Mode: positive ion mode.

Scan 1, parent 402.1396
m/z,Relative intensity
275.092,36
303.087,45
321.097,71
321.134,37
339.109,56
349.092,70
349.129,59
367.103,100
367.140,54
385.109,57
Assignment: Likely formula C17H20O10 ([M+NH4]+, ion C17H24NO10+). Estimated probability 0.96. Eluted at 2.7 min.
Peak assignments: 275.092 C15H15O5+ | 303.087 C16H15O6+ loss of CH9NO4 | 321.097 C16H17O7+ loss of CH7NO3 | 339.109 C16H19O8+ loss of CH5NO2 | 349.092 C17H17O8+ loss of 2 H2O + NH3 | 367.103 C17H19O9+ loss of H2O + NH3

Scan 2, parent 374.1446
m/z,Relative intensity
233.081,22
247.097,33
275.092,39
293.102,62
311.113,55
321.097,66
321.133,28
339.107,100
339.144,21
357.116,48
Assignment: Likely formula C16H20O9 ([M+NH4]+, ion C16H24NO9+). Estimated probability 0.98. Eluted at 2.8 min.
Peak assignments: 233.081 C13H13O4+ | 247.097 C14H15O4+ | 275.092 C15H15O5+ loss of CH9NO4 | 293.102 C15H17O6+ loss of CH7NO3 | 311.113 C15H19O7+ loss of CH5NO2 | 339.107 C16H19O8+ loss of H2O + NH3

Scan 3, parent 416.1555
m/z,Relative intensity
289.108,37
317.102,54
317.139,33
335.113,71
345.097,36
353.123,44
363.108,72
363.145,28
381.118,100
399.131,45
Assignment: Likely formula C18H22O10 ([M+NH4]+, ion C18H26NO10+). Estimated probability 0.97. Eluted at 2.8 min.
Peak assignments: 289.108 C16H17O5+ | 335.113 C17H19O7+ loss of CH7NO3 | 353.123 C17H21O8+ loss of CH5NO2 | 363.108 C18H19O8+ loss of 2 H2O + NH3 | 381.118 C18H21O9+ loss of H2O + NH3 | 399.131 C18H23O10+ loss of NH3

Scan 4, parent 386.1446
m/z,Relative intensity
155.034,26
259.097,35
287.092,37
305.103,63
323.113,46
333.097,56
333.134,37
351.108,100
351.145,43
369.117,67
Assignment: Likely formula C17H20O9 ([M+NH4]+, ion C17H24NO9+). Estimated probability 0.93. Eluted at 2.8 min.
Peak assignments: 155.034 C7H7O4+ | 259.097 C15H15O4+ | 287.092 C16H15O5+ loss of CH9NO4 | 305.103 C16H17O6+ loss of CH7NO3 | 323.113 C16H19O7+ loss of CH5NO2 | 333.097 C17H17O7+ loss of 2 H2O + NH3 | 351.108 C17H19O8+ loss of H2O + NH3

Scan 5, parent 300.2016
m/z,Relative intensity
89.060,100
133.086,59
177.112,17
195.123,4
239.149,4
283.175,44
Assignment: Best structure, with high confidence: Hexaethylene glycol, OCCOCCOCCOCCOCCOCCO (C12H26O7, [M+NH4]+). Class: Organooxygen compounds. Estimated probability 0.95. Eluted at 2.8 min.
Peak assignments: 89.060 C4H9O2+ (piece *CCOCCO) | 133.086 C6H13O3+ (piece *CCOCCOCCO)
Ranked candidates for C12H26O7 [M+NH4]+: Hexaethylene glycol, OCCOCCOCCOCCOCCOCCO 0.95 | none of these 0.05

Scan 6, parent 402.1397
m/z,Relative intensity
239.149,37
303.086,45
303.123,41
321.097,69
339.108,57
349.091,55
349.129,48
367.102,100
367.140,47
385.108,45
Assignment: Likely formula C17H20O10 ([M+NH4]+, ion C17H24NO10+). Estimated probability 0.97. Eluted at 2.9 min.
Peak assignments: 303.086 C16H15O6+ loss of CH9NO4 | 321.097 C16H17O7+ loss of CH7NO3 | 339.108 C16H19O8+ loss of CH5NO2 | 367.102 C17H19O9+ loss of H2O + NH3

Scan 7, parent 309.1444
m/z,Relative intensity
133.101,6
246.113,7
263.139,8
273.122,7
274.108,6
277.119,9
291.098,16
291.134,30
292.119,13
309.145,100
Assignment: The ion is C15H21N2O5+. Estimated probability 1.00. Eluted at 2.9 min.
Peak assignments: 133.101 C10H13+ | 246.113 C14H16NO3+ loss of CH5NO2 | 274.108 C15H16NO4+ loss of H2O + NH3 | 277.119 C14H17N2O4+ loss of CH4O | 291.134 C15H19N2O4+ loss of H2O | 292.119 C15H18NO5+ loss of NH3 | 309.145 C15H21N2O5+ (precursor)

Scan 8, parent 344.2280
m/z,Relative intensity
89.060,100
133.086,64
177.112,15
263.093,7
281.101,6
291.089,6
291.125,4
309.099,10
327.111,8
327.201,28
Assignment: [M+NH4]+ of C14H30O8: heptaethylene glycol, OCCOCCOCCOCCOCCOCCOCCO, or an isomer much like it. Estimated probability 0.90. Eluted at 2.9 min.
Peak assignments: 89.060 C4H9O2+ | 133.086 C6H13O3+ | 177.112 C8H17O4+
Ranked candidates for C14H30O8 [M+NH4]+: heptaethylene glycol, OCCOCCOCCOCCOCCOCCOCCO 0.15 | none of these 0.85

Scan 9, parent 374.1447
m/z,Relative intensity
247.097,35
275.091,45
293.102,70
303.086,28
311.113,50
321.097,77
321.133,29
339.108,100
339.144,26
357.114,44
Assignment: Likely formula C16H20O9 ([M+NH4]+, ion C16H24NO9+). Estimated probability 0.98. Eluted at 2.9 min.
Peak assignments: 247.097 C14H15O4+ | 293.102 C15H17O6+ loss of CH7NO3 | 311.113 C15H19O7+ loss of CH5NO2 | 339.108 C16H19O8+ loss of H2O + NH3

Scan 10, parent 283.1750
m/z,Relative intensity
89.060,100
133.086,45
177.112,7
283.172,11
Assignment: Neutral formula C12H26O7 ([M+H]+); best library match Hexaethylene glycol, SMILES OCCOCCOCCOCCOCCOCCO. Isomers are not excluded. Possibly an in-source product of scan 5. Eluted at 2.9 min.
Peak assignments: 89.060 C4H9O2+ (piece *CCOCCO) | 133.086 C6H13O3+ (piece *CCOCCOCCO) | 177.112 C8H17O4+ (piece *CCOCCOCCOCCO)

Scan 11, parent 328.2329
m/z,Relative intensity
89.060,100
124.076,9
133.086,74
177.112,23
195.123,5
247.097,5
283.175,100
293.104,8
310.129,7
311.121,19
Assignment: Likely formula C14H30O7 ([M+NH4]+, ion C14H34NO7+). Class: Organooxygen compounds. Estimated probability 0.98. Eluted at 2.9 min.
Peak assignments: 89.060 C4H9O2+ | 133.086 C6H13O3+ | 177.112 C8H17O4+ | 195.123 C8H19O5+ | 283.175 C12H27O7+ loss of C2H7N

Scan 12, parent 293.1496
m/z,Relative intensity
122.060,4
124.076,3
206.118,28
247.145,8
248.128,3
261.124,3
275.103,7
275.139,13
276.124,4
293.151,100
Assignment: The ion is C15H21N2O4+. Estimated probability 0.99. Eluted at 2.9 min.
Peak assignments: 122.060 C7H8NO+ | 124.076 C7H10NO+ | 206.118 C12H16NO2+ loss of C3H5NO2 | 247.145 C14H19N2O2+ loss of CH2O2 | 261.124 C14H17N2O3+ loss of CH4O | 275.139 C15H19N2O3+ loss of H2O | 276.124 C15H18NO4+ loss of NH3 | 293.151 C15H21N2O4+ (precursor)
Ranked candidates for C15H20N2O4 [M+H]+: Epiderstatin, CC1CC(C)C(O)=NC1=CC(=O)CC1CC(=O)N=C(O)C1 0.06 | Bripiodionen, CC(C)C1OC(=C2C(=O)C(CC(N)=O)N=C2O)C=CC1C 0.05 | none of these 0.89

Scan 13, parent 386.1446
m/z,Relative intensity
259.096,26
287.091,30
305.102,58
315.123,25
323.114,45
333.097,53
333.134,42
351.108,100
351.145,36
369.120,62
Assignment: Likely formula C17H20O9 ([M+NH4]+, ion C17H24NO9+). Estimated probability 0.94. Eluted at 2.9 min.
Peak assignments: 287.091 C16H15O5+ loss of CH9NO4 | 323.114 C16H19O7+ loss of CH5NO2 | 351.108 C17H19O8+ loss of H2O + NH3 | 369.120 C17H21O9+ loss of NH3

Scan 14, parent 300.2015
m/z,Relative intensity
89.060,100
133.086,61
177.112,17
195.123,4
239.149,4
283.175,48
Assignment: Best structure, with high confidence: Hexaethylene glycol, OCCOCCOCCOCCOCCOCCO (C12H26O7, [M+NH4]+). Estimated probability 0.95. Eluted at 2.9 min.
Peak assignments: 89.060 C4H9O2+ (piece *CCOCCO) | 133.086 C6H13O3+ (piece *CCOCCOCCO)
Ranked candidates for C12H26O7 [M+NH4]+: Hexaethylene glycol, OCCOCCOCCOCCOCCOCCO 0.95 | none of these 0.05

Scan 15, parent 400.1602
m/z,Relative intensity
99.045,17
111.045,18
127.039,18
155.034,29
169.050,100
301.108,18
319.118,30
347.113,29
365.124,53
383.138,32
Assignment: Likely formula C18H22O9 ([M+NH4]+, ion C18H26NO9+). Estimated probability 0.97. Eluted at 2.9 min.
Peak assignments: 99.045 C5H7O2+ | 111.045 C6H7O2+ | 127.039 C6H7O3+ | 155.034 C7H7O4+ | 169.050 C8H9O4+ | 301.108 C17H17O5+ loss of CH9NO4 | 319.118 C17H19O6+ loss of CH7NO3 | 347.113 C18H19O7+ loss of 2 H2O + NH3 | 365.124 C18H21O8+ loss of H2O + NH3

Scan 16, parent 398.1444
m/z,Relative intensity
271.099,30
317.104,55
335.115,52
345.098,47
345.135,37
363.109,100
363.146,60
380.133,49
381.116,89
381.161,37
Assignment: The ion is C18H24NO9+. Estimated probability 0.95. Eluted at 3.0 min.
Peak assignments: 317.104 C17H17O6+ loss of CH7NO3 | 345.098 C18H17O7+ loss of 2 H2O + NH3 | 363.109 C18H19O8+ loss of H2O + NH3

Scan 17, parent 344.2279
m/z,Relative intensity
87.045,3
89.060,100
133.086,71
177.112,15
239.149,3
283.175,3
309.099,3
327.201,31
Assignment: Best structure, with high confidence: heptaethylene glycol, OCCOCCOCCOCCOCCOCCOCCO (C14H30O8, [M+NH4]+). Estimated probability 0.96. Eluted at 3.0 min.
Peak assignments: 89.060 C4H9O2+ (piece *CCOCCO) | 133.086 C6H13O3+ (piece *CCOCCOCCO) | 177.112 C8H17O4+ (piece *CCOCCOCCOCCO) | 327.201 C14H31O8+ loss of NH3
Ranked candidates for C14H30O8 [M+NH4]+: heptaethylene glycol, OCCOCCOCCOCCOCCOCCOCCO 0.96 | none of these 0.04

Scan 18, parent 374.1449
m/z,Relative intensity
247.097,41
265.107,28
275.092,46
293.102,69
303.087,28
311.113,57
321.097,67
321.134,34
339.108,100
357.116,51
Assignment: Likely formula C16H20O9 ([M+NH4]+, ion C16H24NO9+). Estimated probability 0.99. Eluted at 3.0 min.
Peak assignments: 247.097 C14H15O4+ | 265.107 C14H17O5+ | 275.092 C15H15O5+ loss of CH9NO4 | 293.102 C15H17O6+ loss of CH7NO3 | 303.087 C16H15O6+ loss of H9NO3 | 311.113 C15H19O7+ loss of CH5NO2 | 321.097 C16H17O7+ loss of 2 H2O + NH3 | 339.108 C16H19O8+ loss of H2O + NH3

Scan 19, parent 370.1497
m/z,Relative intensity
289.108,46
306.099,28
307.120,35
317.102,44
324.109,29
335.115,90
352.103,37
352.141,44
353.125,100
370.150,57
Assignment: Ion formula probably C17H24NO8+. Estimated probability 0.75. Eluted at 3.0 min.
Peak assignments: 289.108 C16H17O5+ loss of CH7NO3 | 306.099 C15H16NO6+ loss of C2H8O2 | 317.102 C17H17O6+ loss of 2 H2O + NH3 | 324.109 C15H18NO7+ loss of C2H6O | 335.115 C17H19O7+ loss of H2O + NH3 | 352.141 C17H22NO7+ loss of H2O | 353.125 C17H21O8+ loss of NH3 | 370.150 C17H24NO8+ (precursor)

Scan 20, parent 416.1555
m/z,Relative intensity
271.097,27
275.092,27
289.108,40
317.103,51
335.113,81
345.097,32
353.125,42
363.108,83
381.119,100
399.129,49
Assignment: Likely formula C18H22O10 ([M+NH4]+, ion C18H26NO10+). Estimated probability 0.97. Eluted at 3.0 min.
Peak assignments: 271.097 C16H15O4+ | 275.092 C15H15O5+ | 289.108 C16H17O5+ | 317.103 C17H17O6+ loss of CH9NO4 | 335.113 C17H19O7+ loss of CH7NO3 | 345.097 C18H17O7+ loss of H9NO3 | 353.125 C17H21O8+ loss of CH5NO2 | 363.108 C18H19O8+ loss of 2 H2O + NH3 | 381.119 C18H21O9+ loss of H2O + NH3 | 399.129 C18H23O10+ loss of NH3

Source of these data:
Source given for the study: environmental samples
Acquired on: Q Exactive
Preparation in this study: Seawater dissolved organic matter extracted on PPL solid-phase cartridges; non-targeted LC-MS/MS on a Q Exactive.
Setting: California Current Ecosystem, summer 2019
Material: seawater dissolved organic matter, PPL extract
Extract: PPL solid-phase extraction
Data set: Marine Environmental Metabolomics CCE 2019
